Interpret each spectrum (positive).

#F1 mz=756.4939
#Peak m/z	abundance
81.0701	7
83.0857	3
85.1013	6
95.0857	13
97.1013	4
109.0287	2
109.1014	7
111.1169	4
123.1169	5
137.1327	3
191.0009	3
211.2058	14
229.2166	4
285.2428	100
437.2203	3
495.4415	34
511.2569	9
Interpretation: Fragments are those of a sulfoquinovosyldiacylglycerol. Mass fits SQDG 14:0_14:0, C37H70O12S, as [M+NH4]+. RT 412 s.
Fragment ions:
511.2569 C23H43O10S+
495.4415 C31H59O4+
285.2428 C17H33O3+
229.2166 C14H29O2+
211.2058 C14H27O+
123.1169 C9H15+
109.1014 C8H13+
95.0857 C7H11+
85.1013 C6H13+
81.0701 C6H9+

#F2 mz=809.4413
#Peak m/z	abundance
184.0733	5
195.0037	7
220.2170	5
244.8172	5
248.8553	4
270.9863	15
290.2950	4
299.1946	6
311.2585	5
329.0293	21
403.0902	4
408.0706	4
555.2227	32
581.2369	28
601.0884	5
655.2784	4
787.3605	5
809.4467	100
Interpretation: No annotation. RT 415 s.

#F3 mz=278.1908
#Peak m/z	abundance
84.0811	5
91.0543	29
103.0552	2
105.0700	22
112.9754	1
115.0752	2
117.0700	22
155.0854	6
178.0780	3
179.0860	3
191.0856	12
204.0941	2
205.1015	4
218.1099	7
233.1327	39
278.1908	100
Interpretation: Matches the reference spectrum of Amitriptyline. Formula C20H23N, ion [M+H]+, structure CN(C)CCC=C1c2ccccc2CCc2ccccc21. RT 416 s.
Fragment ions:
278.1908 C20H24N+ precursor
233.1327 C18H17+ loss of C2H7N
218.1099 C17H14+•
205.1015 C16H13+ from *C=C1c2ccccc2CCc2ccccc21
191.0856 C15H11+ loss of C5H13N
179.0860 C14H11+ loss of C6H13N
155.0854 C12H11+
117.0700 C9H9+
105.0700 C8H9+
91.0543 C7H7+ benzyl/tropylium
84.0811 C5H10N+

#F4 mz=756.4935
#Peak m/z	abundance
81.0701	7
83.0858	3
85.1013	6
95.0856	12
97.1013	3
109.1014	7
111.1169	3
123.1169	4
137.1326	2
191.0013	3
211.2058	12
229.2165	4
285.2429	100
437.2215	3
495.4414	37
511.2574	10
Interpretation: Lipid: SQDG 14:0_14:0 (C37H70O12S, [M+NH4]+). The spectrum gives chain length, not branching or attachment site. RT 417 s.
Fragment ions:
511.2574 C23H43O10S+
495.4414 C31H59O4+
285.2429 C17H33O3+
211.2058 C14H27O+
123.1169 C9H15+
109.1014 C8H13+
95.0856 C7H11+
85.1013 C6H13+
81.0701 C6H9+

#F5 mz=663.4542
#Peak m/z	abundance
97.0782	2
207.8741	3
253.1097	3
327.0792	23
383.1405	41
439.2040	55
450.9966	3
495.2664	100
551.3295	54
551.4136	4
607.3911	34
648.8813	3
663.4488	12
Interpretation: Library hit: Tris(2,4-di-tert-butylphenyl)phosphate; C42H63O4P; [M+H]+; CC(C)(C)c1ccc(OP(=O)(Oc2ccc(C(C)(C)C)cc2C(C)(C)C)Oc2ccc(C(C)(C)C)cc2C(C)(C)C)c(C(C)(C)C)c1. Regioisomers cannot be ruled out by MS2. RT 420 s.
Fragment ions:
663.4488 C42H64O4P+ precursor
607.3911 C38H56O4P+ loss of C4H8
551.3295 C34H48O4P+
495.2664 C30H40O4P+
439.2040 C26H32O4P+
383.1405 C22H24O4P+

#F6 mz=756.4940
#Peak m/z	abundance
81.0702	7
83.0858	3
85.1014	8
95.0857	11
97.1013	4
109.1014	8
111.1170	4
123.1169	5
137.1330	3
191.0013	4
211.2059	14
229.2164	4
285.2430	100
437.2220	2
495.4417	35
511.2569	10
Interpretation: Fragments are those of a sulfoquinovosyldiacylglycerol. Mass fits SQDG 14:0_14:0, C37H70O12S, as [M+NH4]+. The spectrum gives chain length, not branching or attachment site. RT 422 s.
Fragment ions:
511.2569 C23H43O10S+
495.4417 C31H59O4+
285.2430 C17H33O3+
229.2164 C14H29O2+
211.2059 C14H27O+
123.1169 C9H15+
109.1014 C8H13+
97.1013 C7H13+
95.0857 C7H11+
85.1014 C6H13+
81.0702 C6H9+

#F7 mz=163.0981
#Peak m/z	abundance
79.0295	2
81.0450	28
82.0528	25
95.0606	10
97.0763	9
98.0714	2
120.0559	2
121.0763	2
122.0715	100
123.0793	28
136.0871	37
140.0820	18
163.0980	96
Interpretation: The ion is C8H11N4+. RT 424 s.
Fragment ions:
163.0980 C8H11N4+ precursor
136.0871 C7H10N3+ loss of HCN
123.0793 C6H9N3+•
122.0715 C6H8N3+ loss of C2H3N
97.0763 C5H9N2+ loss of C3H2N2
95.0606 C5H7N2+ loss of C3H4N2
81.0450 C4H5N2+ loss of C4H6N2

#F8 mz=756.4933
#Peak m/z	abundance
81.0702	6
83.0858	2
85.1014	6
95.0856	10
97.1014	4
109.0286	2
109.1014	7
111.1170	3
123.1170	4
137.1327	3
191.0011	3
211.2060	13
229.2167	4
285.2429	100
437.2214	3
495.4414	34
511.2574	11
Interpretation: Fragments are those of a sulfoquinovosyldiacylglycerol. Mass fits SQDG 14:0_14:0, C37H70O12S, as [M+NH4]+. The spectrum gives chain length, not branching or attachment site. RT 428 s.
Fragment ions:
511.2574 C23H43O10S+
495.4414 C31H59O4+
285.2429 C17H33O3+
211.2060 C14H27O+
123.1170 C9H15+
109.1014 C8H13+
97.1014 C7H13+
95.0856 C7H11+
85.1014 C6H13+
81.0702 C6H9+

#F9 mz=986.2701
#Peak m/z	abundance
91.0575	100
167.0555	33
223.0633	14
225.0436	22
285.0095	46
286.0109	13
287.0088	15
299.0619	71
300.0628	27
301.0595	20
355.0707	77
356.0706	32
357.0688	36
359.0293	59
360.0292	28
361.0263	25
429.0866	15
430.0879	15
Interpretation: Unassigned. RT 430 s.

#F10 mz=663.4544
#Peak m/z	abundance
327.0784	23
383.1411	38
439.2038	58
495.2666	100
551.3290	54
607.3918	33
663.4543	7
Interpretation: [M+H]+, C42H63O4P, CC(C)(C)c1ccc(OP(=O)(Oc2ccc(C(C)(C)C)cc2C(C)(C)C)Oc2ccc(C(C)(C)C)cc2C(C)(C)C)c(C(C)(C)C)c1, Tris(2,4-di-tert-butylphenyl)phosphate [level 2]. RT 431 s.
Fragment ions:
663.4543 C42H64O4P+ precursor
607.3918 C38H56O4P+ loss of C4H8
551.3290 C34H48O4P+
495.2666 C30H40O4P+
439.2038 C26H32O4P+
383.1411 C22H24O4P+

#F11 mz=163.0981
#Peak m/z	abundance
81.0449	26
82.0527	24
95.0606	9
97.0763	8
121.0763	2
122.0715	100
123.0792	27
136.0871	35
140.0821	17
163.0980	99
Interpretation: The ion is C8H11N4+. RT 433 s.
Fragment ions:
163.0980 C8H11N4+ precursor
136.0871 C7H10N3+ loss of HCN
123.0792 C6H9N3+•
122.0715 C6H8N3+ loss of C2H3N
97.0763 C5H9N2+ loss of C3H2N2
95.0606 C5H7N2+ loss of C3H4N2
81.0449 C4H5N2+ loss of C4H6N2

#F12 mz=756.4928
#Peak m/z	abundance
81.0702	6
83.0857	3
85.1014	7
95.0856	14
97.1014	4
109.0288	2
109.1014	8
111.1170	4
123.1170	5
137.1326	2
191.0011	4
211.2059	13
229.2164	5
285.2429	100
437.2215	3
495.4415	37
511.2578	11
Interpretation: sulfoquinovosyldiacylglycerol; SQDG 14:0_14:0; C37H70O12S; [M+NH4]+. RT 433 s.
Fragment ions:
511.2578 C23H43O10S+
495.4415 C31H59O4+
285.2429 C17H33O3+
229.2164 C14H29O2+
211.2059 C14H27O+
123.1170 C9H15+
109.1014 C8H13+
95.0856 C7H11+
85.1014 C6H13+
81.0702 C6H9+

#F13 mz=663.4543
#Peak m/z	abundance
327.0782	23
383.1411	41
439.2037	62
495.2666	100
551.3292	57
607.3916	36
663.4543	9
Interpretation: Level 2: Tris(2,4-di-tert-butylphenyl)phosphate | C42H63O4P | [M+H]+ | c1(C(C)(C)C)cc(C(C)(C)C)ccc1OP(=O)(Oc1ccc(C(C)(C)C)cc1C(C)(C)C)Oc1ccc(C(C)(C)C)cc1C(C)(C)C No standard was run, so an isomer is possible. RT 436 s.
Fragment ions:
663.4543 C42H64O4P+ precursor
607.3916 C38H56O4P+ loss of C4H8
551.3292 C34H48O4P+
495.2666 C30H40O4P+
439.2037 C26H32O4P+
383.1411 C22H24O4P+

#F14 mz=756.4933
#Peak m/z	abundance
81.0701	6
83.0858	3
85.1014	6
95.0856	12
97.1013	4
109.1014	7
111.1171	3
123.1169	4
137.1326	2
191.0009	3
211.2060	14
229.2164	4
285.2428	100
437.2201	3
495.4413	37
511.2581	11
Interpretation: Level 3: SQDG 14:0_14:0 | C37H70O12S | [M+NH4]+. RT 438 s.
Fragment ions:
511.2581 C23H43O10S+
495.4413 C31H59O4+
285.2428 C17H33O3+
211.2060 C14H27O+
109.1014 C8H13+
95.0856 C7H11+
85.1014 C6H13+
81.0701 C6H9+

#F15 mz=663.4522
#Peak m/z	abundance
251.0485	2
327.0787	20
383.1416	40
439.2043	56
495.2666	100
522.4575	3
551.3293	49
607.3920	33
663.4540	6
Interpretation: Neutral formula C42H63O4P ([M+H]+); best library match Tris(2,4-di-tert-butylphenyl)phosphate, SMILES CC(C)(C)c1ccc(OP(=O)(Oc2ccc(C(C)(C)C)cc2C(C)(C)C)Oc2ccc(C(C)(C)C)cc2C(C)(C)C)c(C(C)(C)C)c1. RT 440 s.
Fragment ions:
663.4540 C42H64O4P+ precursor
607.3920 C38H56O4P+ loss of C4H8
551.3293 C34H48O4P+
495.2666 C30H40O4P+
439.2043 C26H32O4P+
383.1416 C22H24O4P+

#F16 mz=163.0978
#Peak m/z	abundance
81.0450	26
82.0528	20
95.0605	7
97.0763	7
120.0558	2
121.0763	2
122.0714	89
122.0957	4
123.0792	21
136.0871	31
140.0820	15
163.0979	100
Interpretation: The ion is C8H11N4+. RT 440 s.
Fragment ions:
163.0979 C8H11N4+ precursor
136.0871 C7H10N3+ loss of HCN
123.0792 C6H9N3+•
122.0714 C6H8N3+ loss of C2H3N
97.0763 C5H9N2+ loss of C3H2N2
95.0605 C5H7N2+ loss of C3H4N2
81.0450 C4H5N2+ loss of C4H6N2

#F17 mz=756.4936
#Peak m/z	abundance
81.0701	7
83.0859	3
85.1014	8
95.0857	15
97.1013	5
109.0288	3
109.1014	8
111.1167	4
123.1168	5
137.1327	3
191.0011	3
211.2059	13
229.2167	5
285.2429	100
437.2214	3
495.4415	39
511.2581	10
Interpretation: [M+NH4]+ of SQDG 14:0_14:0, C37H70O12S (rule-based lipid annotation). RT 444 s.
Fragment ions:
511.2581 C23H43O10S+
495.4415 C31H59O4+
285.2429 C17H33O3+
229.2167 C14H29O2+
211.2059 C14H27O+
123.1168 C9H15+
109.1014 C8H13+
97.1013 C7H13+
95.0857 C7H11+
85.1014 C6H13+
81.0701 C6H9+

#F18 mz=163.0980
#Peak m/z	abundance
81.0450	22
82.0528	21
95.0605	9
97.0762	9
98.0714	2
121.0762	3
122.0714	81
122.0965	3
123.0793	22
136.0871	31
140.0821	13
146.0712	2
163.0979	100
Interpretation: The ion is C8H11N4+. RT 446 s.
Fragment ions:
163.0979 C8H11N4+ precursor
136.0871 C7H10N3+ loss of HCN
123.0793 C6H9N3+•
122.0714 C6H8N3+ loss of C2H3N
121.0762 C7H9N2+ loss of CH2N2
97.0762 C5H9N2+ loss of C3H2N2
95.0605 C5H7N2+ loss of C3H4N2
81.0450 C4H5N2+ loss of C4H6N2

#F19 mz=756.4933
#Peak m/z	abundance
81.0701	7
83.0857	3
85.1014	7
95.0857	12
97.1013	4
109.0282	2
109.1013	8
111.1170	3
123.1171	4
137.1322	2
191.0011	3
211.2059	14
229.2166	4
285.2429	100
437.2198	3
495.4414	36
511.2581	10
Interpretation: Head-group and chain ions give sulfoquinovosyldiacylglycerol: SQDG 14:0_14:0, C37H70O12S, [M+NH4]+. The spectrum gives chain length, not branching or attachment site. RT 449 s.
Fragment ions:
511.2581 C23H43O10S+
495.4414 C31H59O4+
285.2429 C17H33O3+
229.2166 C14H29O2+
211.2059 C14H27O+
109.1013 C8H13+
97.1013 C7H13+
95.0857 C7H11+
85.1014 C6H13+
81.0701 C6H9+

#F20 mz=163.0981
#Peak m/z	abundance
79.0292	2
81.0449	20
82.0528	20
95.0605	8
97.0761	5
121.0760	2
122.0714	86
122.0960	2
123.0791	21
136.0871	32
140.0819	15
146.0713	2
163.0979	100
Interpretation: The ion is C8H11N4+. RT 451 s.
Fragment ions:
163.0979 C8H11N4+ precursor
136.0871 C7H10N3+ loss of HCN
123.0791 C6H9N3+•
122.0714 C6H8N3+ loss of C2H3N
97.0761 C5H9N2+ loss of C3H2N2
95.0605 C5H7N2+ loss of C3H4N2
81.0449 C4H5N2+ loss of C4H6N2

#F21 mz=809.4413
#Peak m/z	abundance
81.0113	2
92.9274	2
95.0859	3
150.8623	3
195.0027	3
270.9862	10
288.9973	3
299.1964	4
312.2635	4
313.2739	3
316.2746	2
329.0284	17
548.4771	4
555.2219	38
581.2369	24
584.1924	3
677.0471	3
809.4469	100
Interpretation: Unknown. RT 453 s.

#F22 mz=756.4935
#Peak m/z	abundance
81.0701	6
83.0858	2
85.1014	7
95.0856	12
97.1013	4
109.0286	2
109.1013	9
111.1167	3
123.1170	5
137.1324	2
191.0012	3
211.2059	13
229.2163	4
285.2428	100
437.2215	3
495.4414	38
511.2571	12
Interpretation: sulfoquinovosyldiacylglycerol; SQDG 14:0_14:0; C37H70O12S; [M+NH4]+. RT 454 s.
Fragment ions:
511.2571 C23H43O10S+
495.4414 C31H59O4+
285.2428 C17H33O3+
211.2059 C14H27O+
123.1170 C9H15+
109.1013 C8H13+
95.0856 C7H11+
85.1014 C6H13+
81.0701 C6H9+

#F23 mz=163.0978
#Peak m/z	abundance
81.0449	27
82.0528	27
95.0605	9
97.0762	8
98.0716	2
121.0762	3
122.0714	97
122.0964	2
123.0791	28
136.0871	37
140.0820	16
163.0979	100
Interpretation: The ion is C8H11N4+. RT 457 s.
Fragment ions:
163.0979 C8H11N4+ precursor
136.0871 C7H10N3+ loss of HCN
123.0791 C6H9N3+•
122.0714 C6H8N3+ loss of C2H3N
97.0762 C5H9N2+ loss of C3H2N2
95.0605 C5H7N2+ loss of C3H4N2
81.0449 C4H5N2+ loss of C4H6N2

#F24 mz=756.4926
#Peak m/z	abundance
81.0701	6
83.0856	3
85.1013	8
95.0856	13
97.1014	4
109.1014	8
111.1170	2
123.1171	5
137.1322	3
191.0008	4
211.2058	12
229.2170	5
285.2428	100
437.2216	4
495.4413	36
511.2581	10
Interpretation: Level 3: SQDG 14:0_14:0 | C37H70O12S | [M+NH4]+. The spectrum gives chain length, not branching or attachment site. RT 460 s.
Fragment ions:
511.2581 C23H43O10S+
495.4413 C31H59O4+
437.2216 C20H37O8S+
285.2428 C17H33O3+
229.2170 C14H29O2+
211.2058 C14H27O+
123.1171 C9H15+
109.1014 C8H13+
95.0856 C7H11+
85.1013 C6H13+
81.0701 C6H9+

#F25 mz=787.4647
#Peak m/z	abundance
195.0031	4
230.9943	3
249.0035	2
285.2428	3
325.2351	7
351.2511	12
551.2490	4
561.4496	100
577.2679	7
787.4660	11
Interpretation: Unknown. RT 462 s.

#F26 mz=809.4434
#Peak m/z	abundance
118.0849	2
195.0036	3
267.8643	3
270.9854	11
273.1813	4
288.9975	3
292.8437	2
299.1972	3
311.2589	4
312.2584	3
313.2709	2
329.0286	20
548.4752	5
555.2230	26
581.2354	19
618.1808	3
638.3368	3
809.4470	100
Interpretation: No confident match or formula. RT 464 s.

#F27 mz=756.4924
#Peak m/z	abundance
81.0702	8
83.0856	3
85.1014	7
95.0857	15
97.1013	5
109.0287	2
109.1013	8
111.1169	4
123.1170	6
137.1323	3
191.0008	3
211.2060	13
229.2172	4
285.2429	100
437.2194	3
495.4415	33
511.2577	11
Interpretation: SQDG 14:0_14:0, C37H70O12S, [M+NH4]+; sulfoquinovosyldiacylglycerol by its class-specific fragments. RT 466 s.
Fragment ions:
511.2577 C23H43O10S+
495.4415 C31H59O4+
285.2429 C17H33O3+
211.2060 C14H27O+
123.1170 C9H15+
111.1169 C8H15+
109.1013 C8H13+
97.1013 C7H13+
95.0857 C7H11+
85.1014 C6H13+
81.0702 C6H9+

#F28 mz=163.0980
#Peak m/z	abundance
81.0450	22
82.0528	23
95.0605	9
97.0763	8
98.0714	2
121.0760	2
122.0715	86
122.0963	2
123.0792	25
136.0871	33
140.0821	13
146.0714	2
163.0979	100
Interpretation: The ion is C8H11N4+. RT 471 s.
Fragment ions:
163.0979 C8H11N4+ precursor
136.0871 C7H10N3+ loss of HCN
123.0792 C6H9N3+•
122.0715 C6H8N3+ loss of C2H3N
97.0763 C5H9N2+ loss of C3H2N2
95.0605 C5H7N2+ loss of C3H4N2
81.0450 C4H5N2+ loss of C4H6N2

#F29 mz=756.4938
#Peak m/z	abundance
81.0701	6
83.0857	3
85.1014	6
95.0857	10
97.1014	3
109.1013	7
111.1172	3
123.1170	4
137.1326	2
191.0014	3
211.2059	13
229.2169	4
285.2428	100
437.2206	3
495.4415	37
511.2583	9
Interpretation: Fragments are those of a sulfoquinovosyldiacylglycerol. Mass fits SQDG 14:0_14:0, C37H70O12S, as [M+NH4]+. Branching and the place of the chain on the backbone are not determined. RT 471 s.
Fragment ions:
511.2583 C23H43O10S+
495.4415 C31H59O4+
285.2428 C17H33O3+
229.2169 C14H29O2+
211.2059 C14H27O+
123.1170 C9H15+
109.1013 C8H13+
95.0857 C7H11+
85.1014 C6H13+
81.0701 C6H9+

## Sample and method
Instrument: Q Exactive
Study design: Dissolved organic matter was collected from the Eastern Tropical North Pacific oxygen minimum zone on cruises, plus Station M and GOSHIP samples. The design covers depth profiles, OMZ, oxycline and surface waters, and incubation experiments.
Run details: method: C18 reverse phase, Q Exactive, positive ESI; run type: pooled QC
Data set: Lab ETNP 2017 and 2018
